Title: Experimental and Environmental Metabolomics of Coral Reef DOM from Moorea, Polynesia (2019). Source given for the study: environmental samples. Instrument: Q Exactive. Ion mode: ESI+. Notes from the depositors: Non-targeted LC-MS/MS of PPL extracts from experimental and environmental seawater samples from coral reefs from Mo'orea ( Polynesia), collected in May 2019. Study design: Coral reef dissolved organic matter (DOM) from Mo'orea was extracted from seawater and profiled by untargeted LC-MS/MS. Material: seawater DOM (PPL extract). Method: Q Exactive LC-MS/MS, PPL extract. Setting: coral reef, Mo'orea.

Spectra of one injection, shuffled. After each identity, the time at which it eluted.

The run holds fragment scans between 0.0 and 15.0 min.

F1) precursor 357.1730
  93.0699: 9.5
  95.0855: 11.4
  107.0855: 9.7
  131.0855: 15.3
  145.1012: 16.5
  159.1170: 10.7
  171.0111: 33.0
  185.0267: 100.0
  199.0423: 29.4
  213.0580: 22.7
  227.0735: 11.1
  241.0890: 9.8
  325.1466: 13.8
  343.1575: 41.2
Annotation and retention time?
Likely formula C18H28O5S ([M+H]+, ion C18H29O5S+). (p = 0.98). tR 561 s.
Assigned peaks: 93.0699 = C7H9+; 95.0855 = C7H11+; 107.0855 = C8H11+; 131.0855 = C10H11+; 145.1012 = C11H13+; 159.1170 = C12H15+; 171.0111 = C7H7O3S+; 185.0267 = C8H9O3S+; 199.0423 = C9H11O3S+; 213.0580 = C10H13O3S+; 227.0735 = C11H15O3S+; 241.0890 = C12H17O3S+; 325.1466 = C17H25O4S+ (loss of CH4O); 343.1575 = C17H27O5S+ (loss of CH2)

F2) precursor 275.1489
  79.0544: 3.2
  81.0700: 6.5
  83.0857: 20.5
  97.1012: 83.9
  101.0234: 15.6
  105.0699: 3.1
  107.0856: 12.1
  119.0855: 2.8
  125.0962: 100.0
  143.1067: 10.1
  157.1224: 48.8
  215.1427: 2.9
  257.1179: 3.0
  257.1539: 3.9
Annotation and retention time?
Likely formula C13H22O6 ([M+H]+, ion C13H23O6+). (p = 0.99). tR 470 s.
Assigned peaks: 81.0700 = C6H9+; 83.0857 = C6H11+; 97.1012 = C7H13+; 101.0234 = C4H5O3+; 107.0856 = C8H11+; 125.0962 = C8H13O+; 143.1067 = C8H15O2+; 157.1224 = C9H17O2+

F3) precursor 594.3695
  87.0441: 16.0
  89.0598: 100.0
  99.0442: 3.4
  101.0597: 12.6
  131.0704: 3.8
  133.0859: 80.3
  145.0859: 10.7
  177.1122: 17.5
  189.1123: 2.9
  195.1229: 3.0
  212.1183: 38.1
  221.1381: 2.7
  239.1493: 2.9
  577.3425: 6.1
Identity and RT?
Likely formula C25H52O14 ([M+NH4]+, ion C25H56NO14+). Class: Glycerolipids. (p = 0.95). tR 256 s.
Assigned peaks: 87.0441 = C4H7O2+; 89.0598 = C4H9O2+; 101.0597 = C5H9O2+; 133.0859 = C6H13O3+; 145.0859 = C7H13O3+; 177.1122 = C8H17O4+; 577.3425 = C25H53O14+ (loss of NH3)
Candidates for C25H52O14 [M+NH4]+, with the chance of each: OCCOCCOCCOCCOCCOCCOCC(O)COCCOCCOCCOCCOCCO (in silico), p=0.07; OCCOCCOCCOCCOCCOCCOCCOCCOCCOCCOCCOCC(O)CO (in silico), p=0.05; COC(O)COCCOCCOCCOCCOCCOCCOCCOCCOCCOCCOCCO, p=0.04; OCCOCCOCCOCCOCCOCCOCCOCC(O)COCCOCCOCCOCCO (in silico), p=0.03; something else, p=0.81

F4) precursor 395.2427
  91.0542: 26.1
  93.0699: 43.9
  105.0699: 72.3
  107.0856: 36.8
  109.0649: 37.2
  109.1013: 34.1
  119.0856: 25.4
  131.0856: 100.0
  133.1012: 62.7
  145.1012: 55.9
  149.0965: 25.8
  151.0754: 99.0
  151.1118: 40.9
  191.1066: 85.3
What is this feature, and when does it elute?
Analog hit: 5-[5-(acetyloxymethyl)-1,2,4a-trimethyl-7-oxo-3,4,8,8a-tetrahydro-2H-naphthalen-1-yl]-3-methylpentanoic acid | CC(=O)OCC1=CC(=O)CC2C1(C)CCC(C)C2(C)CCC(C)CC(=O)O | [M+H]+ | delta +15.9949 | +O. Formula C22H34O6, [M+H]+. The formula is firmer than the structure. tR 505 s.
Assigned peaks: 91.0542 = C7H7+; 93.0699 = C7H9+; 105.0699 = C8H9+; 107.0856 = C8H11+; 109.0649 = C7H9O+; 109.1013 = C8H13+; 119.0856 = C9H11+; 131.0856 = C10H11+; 133.1012 = C10H13+; 145.1012 = C11H13+; 149.0965 = C10H13O+; 151.0754 = C9H11O2+; 151.1118 = C10H15O+; 191.1066 = C12H15O2+

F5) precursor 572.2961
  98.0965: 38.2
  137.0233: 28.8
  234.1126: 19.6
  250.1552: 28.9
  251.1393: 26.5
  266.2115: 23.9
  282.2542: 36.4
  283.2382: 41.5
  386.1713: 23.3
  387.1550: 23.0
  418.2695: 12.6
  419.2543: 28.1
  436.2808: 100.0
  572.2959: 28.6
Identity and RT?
Tentative composition C30H42N3O8+. (p = 0.57). tR 497 s.
Assigned peaks: 98.0965 = C6H12N+; 137.0233 = C7H5O3+; 234.1126 = C13H16NO3+; 250.1552 = C13H20N3O2+; 251.1393 = C13H19N2O3+; 266.2115 = C16H28NO2+; 282.2542 = C16H32N3O+; 283.2382 = C16H31N2O2+; 386.1713 = C20H24N3O5+; 387.1550 = C20H23N2O6+; 418.2695 = C23H36N3O4+; 419.2543 = C23H35N2O5+; 436.2808 = C23H38N3O5+; 572.2959 = C30H42N3O8+ (precursor)

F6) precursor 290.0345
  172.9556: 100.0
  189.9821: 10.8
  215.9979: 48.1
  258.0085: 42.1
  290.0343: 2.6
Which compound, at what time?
Likely formula C12H13Cl2NO3 ([M+H]+, ion C12H14Cl2NO3+). Class: Benzene and substituted derivatives. (p = 1.00). tR 464 s.
Assigned peaks: 172.9556 = C7H3Cl2O+; 189.9821 = C7H6Cl2NO+; 215.9979 = C9H8Cl2NO+ (loss of C3H6O2); 258.0085 = C11H10Cl2NO2+ (loss of CH4O); 290.0343 = C12H14Cl2NO3+ (precursor)
Candidates for C12H13Cl2NO3 [M+H]+, with the chance of each: methyl 3-[(2,4-dichlorobenzoyl)amino]butanoate, COC(=O)CC(C)NC(=O)c1ccc(Cl)cc1Cl, p=0.11; methyl 3-[(2,6-dichlorobenzoyl)amino]butanoate, COC(=O)CC(C)NC(=O)c1c(Cl)cccc1Cl, p=0.09; something else, p=0.80

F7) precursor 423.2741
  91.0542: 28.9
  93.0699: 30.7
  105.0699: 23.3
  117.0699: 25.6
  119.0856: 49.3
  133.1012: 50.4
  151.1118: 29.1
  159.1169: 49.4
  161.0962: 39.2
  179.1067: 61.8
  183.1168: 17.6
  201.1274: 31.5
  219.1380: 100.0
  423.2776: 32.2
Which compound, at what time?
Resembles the [M+H]+ spectrum of 5-[5-(acetyloxymethyl)-1,2,4a-trimethyl-7-oxo-3,4,8,8a-tetrahydro-2H-naphthalen-1-yl]-3-methylpentanoic acid (CC(=O)OCC1=CC(=O)CC2C1(C)CCC(C)C2(C)CCC(C)CC(=O)O, m/z 379.2479); the precursor differs by +C2H4O. Ion C24H39O6+, neutral C24H38O6. The formula is firmer than the structure. tR 554 s.
Assigned peaks: 91.0542 = C7H7+; 93.0699 = C7H9+; 105.0699 = C8H9+; 117.0699 = C9H9+; 119.0856 = C9H11+; 133.1012 = C10H13+; 151.1118 = C10H15O+; 159.1169 = C12H15+; 161.0962 = C11H13O+; 179.1067 = C11H15O2+; 201.1274 = C14H17O+; 219.1380 = C14H19O2+; 423.2776 = C24H39O6+ (precursor)

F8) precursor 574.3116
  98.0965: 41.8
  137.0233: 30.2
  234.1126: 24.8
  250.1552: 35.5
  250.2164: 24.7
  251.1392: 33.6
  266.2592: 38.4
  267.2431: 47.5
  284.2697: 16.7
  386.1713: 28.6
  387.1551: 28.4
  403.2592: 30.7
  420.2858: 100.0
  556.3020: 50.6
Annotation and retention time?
Likely formula C30H43N3O8 ([M+H]+, ion C30H44N3O8+). (p = 0.93). tR 478 s.
Assigned peaks: 98.0965 = C6H12N+; 137.0233 = C7H5O3+; 234.1126 = C13H16NO3+; 250.1552 = C13H20N3O2+; 250.2164 = C16H28NO+; 251.1392 = C13H19N2O3+; 266.2592 = C16H32N3+; 267.2431 = C16H31N2O+; 284.2697 = C16H34N3O+; 386.1713 = C20H24N3O5+; 387.1551 = C20H23N2O6+; 403.2592 = C23H35N2O4+; 420.2858 = C23H38N3O4+; 556.3020 = C30H42N3O7+ (loss of H2O)

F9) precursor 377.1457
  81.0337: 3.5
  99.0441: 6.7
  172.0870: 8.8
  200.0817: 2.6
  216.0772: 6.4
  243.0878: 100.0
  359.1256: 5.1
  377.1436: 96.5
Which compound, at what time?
C17H20N4O6, [M+H]+: Riboflavin or an isomer (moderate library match). Cc1cc2nc3c(O)nc(=O)nc-3n(CC(O)C(O)C(O)CO)c2cc1C. Belongs to Organoheterocyclic compounds > Pteridines and derivatives. tR 227 s.
Assigned peaks: 81.0337 = C5H5O+; 99.0441 = C5H7O2+; 172.0870 = C10H10N3+; 200.0817 = C11H10N3O+; 216.0772 = C11H10N3O2+; 243.0878 = C12H11N4O2+; 377.1436 = C17H21N4O6+ (precursor)

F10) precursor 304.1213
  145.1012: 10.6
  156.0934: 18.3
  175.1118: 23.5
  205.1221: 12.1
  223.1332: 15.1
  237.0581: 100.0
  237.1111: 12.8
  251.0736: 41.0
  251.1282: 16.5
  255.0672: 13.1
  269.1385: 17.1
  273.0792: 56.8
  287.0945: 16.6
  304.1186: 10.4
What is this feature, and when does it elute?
Likely formula C13H18O5S ([M+NH4]+, ion C13H22NO5S+). (p = 0.97). tR 359 s.
Assigned peaks: 145.1012 = C11H13+; 156.0934 = C12H12+•; 175.1118 = C12H15O+; 205.1221 = C13H17O2+ (loss of H5NO3S); 223.1332 = C13H19O3+ (loss of H3NO2S); 237.0581 = C12H13O3S+ (loss of CH9NO2); 251.0736 = C13H15O3S+ (loss of 2 H2O + NH3); 273.0792 = C12H17O5S+ (loss of CH5N); 287.0945 = C13H19O5S+ (loss of NH3); 304.1186 = C13H22NO5S+ (precursor)

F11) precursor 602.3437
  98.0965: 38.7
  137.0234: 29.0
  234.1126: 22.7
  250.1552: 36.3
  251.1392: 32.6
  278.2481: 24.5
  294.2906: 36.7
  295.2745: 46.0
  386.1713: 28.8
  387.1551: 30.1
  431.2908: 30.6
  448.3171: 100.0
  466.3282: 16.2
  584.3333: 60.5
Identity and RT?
Likely formula C32H47N3O8 ([M+H]+, ion C32H48N3O8+). (p = 0.84). tR 546 s.
Assigned peaks: 98.0965 = C6H12N+; 137.0234 = C7H5O3+; 234.1126 = C13H16NO3+; 250.1552 = C13H20N3O2+; 251.1392 = C13H19N2O3+; 278.2481 = C18H32NO+; 294.2906 = C18H36N3+; 295.2745 = C18H35N2O+; 386.1713 = C20H24N3O5+; 387.1551 = C20H23N2O6+; 431.2908 = C25H39N2O4+; 448.3171 = C25H42N3O4+; 466.3282 = C25H44N3O5+; 584.3333 = C32H46N3O7+ (loss of H2O)

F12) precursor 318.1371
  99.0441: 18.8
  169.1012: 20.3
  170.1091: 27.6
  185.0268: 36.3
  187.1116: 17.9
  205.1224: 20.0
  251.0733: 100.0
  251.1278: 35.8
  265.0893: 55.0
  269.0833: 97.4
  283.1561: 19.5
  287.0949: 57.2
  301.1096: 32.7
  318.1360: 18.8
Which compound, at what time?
Likely formula C14H20O5S ([M+NH4]+, ion C14H24NO5S+). (p = 0.99). tR 407 s.
Assigned peaks: 99.0441 = C5H7O2+; 169.1012 = C13H13+; 170.1091 = C13H14+•; 185.0268 = C8H9O3S+; 187.1116 = C13H15O+; 205.1224 = C13H17O2+; 251.0733 = C13H15O3S+ (loss of CH9NO2); 251.1278 = C14H19O4+ (loss of H5NOS); 265.0893 = C14H17O3S+ (loss of 2 H2O + NH3); 269.0833 = C13H17O4S+ (loss of CH7NO); 287.0949 = C13H19O5S+ (loss of CH5N); 301.1096 = C14H21O5S+ (loss of NH3); 318.1360 = C14H24NO5S+ (precursor)

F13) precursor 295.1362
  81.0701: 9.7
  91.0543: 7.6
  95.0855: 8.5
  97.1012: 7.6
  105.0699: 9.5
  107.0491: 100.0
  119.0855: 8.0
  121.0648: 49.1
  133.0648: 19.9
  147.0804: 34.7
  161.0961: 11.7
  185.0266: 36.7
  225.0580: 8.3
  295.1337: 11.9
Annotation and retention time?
Ion formula C16H23O3S+; adduct and structure open. Possibly formed in the source. (p = 0.95). tR 459 s.
Assigned peaks: 81.0701 = C6H9+; 91.0543 = C7H7+; 95.0855 = C7H11+; 97.1012 = C7H13+; 105.0699 = C8H9+; 107.0491 = C7H7O+; 119.0855 = C9H11+; 121.0648 = C8H9O+; 133.0648 = C9H9O+; 147.0804 = C10H11O+; 161.0961 = C11H13O+; 185.0266 = C8H9O3S+; 225.0580 = C11H13O3S+ (loss of C5H10); 295.1337 = C16H23O3S+ (precursor)

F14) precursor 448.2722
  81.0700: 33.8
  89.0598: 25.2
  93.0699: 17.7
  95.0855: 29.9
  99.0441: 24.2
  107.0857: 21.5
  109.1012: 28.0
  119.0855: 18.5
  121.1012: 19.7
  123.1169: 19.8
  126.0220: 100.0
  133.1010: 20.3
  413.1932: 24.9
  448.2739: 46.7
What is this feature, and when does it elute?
Ion formula C22H42NO6S+; adduct and structure open. (p = 0.95). tR 496 s.
Assigned peaks: 81.0700 = C6H9+; 93.0699 = C7H9+; 95.0855 = C7H11+; 99.0441 = C5H7O2+; 107.0857 = C8H11+; 109.1012 = C8H13+; 119.0855 = C9H11+; 121.1012 = C9H13+; 123.1169 = C9H15+; 126.0220 = C2H8NO3S+; 133.1010 = C10H13+; 448.2739 = C22H42NO6S+ (precursor)

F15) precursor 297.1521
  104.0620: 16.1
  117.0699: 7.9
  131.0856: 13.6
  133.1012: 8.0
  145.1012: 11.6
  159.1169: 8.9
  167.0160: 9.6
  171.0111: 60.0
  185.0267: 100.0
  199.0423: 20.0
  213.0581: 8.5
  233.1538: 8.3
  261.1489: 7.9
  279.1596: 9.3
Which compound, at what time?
Ion formula C16H25O3S+; adduct and structure open. (p = 0.96). tR 448 s.
Assigned peaks: 104.0620 = C8H8+•; 117.0699 = C9H9+; 131.0856 = C10H11+; 133.1012 = C10H13+; 145.1012 = C11H13+; 159.1169 = C12H15+; 167.0160 = C8H7O2S+; 171.0111 = C7H7O3S+; 185.0267 = C8H9O3S+; 199.0423 = C9H11O3S+ (loss of C7H14); 213.0581 = C10H13O3S+ (loss of C6H12); 233.1538 = C15H21O2+ (loss of CH4OS); 261.1489 = C16H21O3+ (loss of H4S)

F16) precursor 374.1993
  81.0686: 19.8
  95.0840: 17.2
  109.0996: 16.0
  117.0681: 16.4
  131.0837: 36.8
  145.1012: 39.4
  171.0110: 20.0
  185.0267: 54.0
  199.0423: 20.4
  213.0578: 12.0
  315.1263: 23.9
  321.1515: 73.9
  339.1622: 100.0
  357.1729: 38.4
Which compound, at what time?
Likely formula C18H28O5S ([M+NH4]+, ion C18H32NO5S+). (p = 0.99). tR 461 s.
Assigned peaks: 145.1012 = C11H13+; 171.0110 = C7H7O3S+; 185.0267 = C8H9O3S+; 199.0423 = C9H11O3S+; 213.0578 = C10H13O3S+; 315.1263 = C15H23O5S+ (loss of C3H9N); 321.1515 = C18H25O3S+ (loss of 2 H2O + NH3); 339.1622 = C18H27O4S+ (loss of H2O + NH3); 357.1729 = C18H29O5S+ (loss of NH3)

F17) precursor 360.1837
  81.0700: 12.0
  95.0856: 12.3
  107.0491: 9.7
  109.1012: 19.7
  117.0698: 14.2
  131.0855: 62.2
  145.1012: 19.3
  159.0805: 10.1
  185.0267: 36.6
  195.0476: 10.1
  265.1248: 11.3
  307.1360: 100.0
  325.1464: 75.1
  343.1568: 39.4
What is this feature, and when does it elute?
Ion formula C17H30NO5S+; adduct and structure open. (p = 0.99). tR 423 s.
Assigned peaks: 81.0700 = C6H9+; 95.0856 = C7H11+; 107.0491 = C7H7O+; 109.1012 = C8H13+; 117.0698 = C9H9+; 131.0855 = C10H11+; 145.1012 = C11H13+; 159.0805 = C11H11O+; 185.0267 = C8H9O3S+; 195.0476 = C10H11O2S+; 265.1248 = C15H21O2S+ (loss of C2H9NO3); 307.1360 = C17H23O3S+ (loss of 2 H2O + NH3); 325.1464 = C17H25O4S+ (loss of H2O + NH3); 343.1568 = C17H27O5S+ (loss of NH3)

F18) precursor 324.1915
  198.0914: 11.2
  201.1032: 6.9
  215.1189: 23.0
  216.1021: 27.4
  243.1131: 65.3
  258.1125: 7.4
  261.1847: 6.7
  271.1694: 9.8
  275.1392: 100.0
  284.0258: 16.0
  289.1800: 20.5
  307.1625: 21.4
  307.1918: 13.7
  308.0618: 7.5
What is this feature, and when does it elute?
Likely formula C16H22N2O4 ([M+NH4]+, ion C16H26N3O4+). (p = 0.98). tR 506 s.
Assigned peaks: 198.0914 = C13H12NO+; 215.1189 = C13H15N2O+; 216.1021 = C13H14NO2+; 243.1131 = C14H15N2O2+ (loss of C2H11NO2); 275.1392 = C15H19N2O3+ (loss of CH7NO)
